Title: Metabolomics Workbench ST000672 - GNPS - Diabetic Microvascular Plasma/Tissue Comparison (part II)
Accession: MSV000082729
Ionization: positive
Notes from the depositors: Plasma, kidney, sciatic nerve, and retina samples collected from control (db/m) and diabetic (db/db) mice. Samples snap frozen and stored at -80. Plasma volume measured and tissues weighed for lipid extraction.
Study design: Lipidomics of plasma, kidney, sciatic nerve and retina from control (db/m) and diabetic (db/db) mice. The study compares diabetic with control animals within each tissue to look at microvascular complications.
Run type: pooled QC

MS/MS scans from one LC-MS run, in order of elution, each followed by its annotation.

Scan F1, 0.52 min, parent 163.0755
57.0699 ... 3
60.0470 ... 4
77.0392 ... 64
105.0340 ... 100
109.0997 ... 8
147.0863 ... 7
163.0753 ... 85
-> The ion is C10H11O2+. Confidence 1.00.

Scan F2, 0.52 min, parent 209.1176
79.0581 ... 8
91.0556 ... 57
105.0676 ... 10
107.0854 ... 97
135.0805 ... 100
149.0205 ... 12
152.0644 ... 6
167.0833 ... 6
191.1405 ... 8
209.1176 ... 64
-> Fragments: 135.0805 C9H11O+, 107.0854 C8H11+. The ion is C12H17O3+. Confidence 1.00.

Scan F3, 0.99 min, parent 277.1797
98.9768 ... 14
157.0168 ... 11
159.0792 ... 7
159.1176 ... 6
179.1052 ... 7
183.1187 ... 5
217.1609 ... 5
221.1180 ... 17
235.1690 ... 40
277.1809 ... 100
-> C17H25O3+; most likely C17H24O3 as [M+H]+. No structure assigned. Confidence 0.91.

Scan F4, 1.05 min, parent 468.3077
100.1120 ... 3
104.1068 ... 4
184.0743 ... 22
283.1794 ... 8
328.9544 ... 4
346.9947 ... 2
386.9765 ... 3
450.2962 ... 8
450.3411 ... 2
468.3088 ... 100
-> Main product ions: 184.0743 C5H15NO4P+, 104.1068 C5H14NO+. LPC 14:0, C22H46NO7P, [M+H]+; lysophosphatidylcholine by its class-specific fragments. Branching and the place of the chain on the backbone are not determined.

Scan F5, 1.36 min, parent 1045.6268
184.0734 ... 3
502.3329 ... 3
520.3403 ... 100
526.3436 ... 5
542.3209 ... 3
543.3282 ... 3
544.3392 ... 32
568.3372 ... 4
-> No annotation.
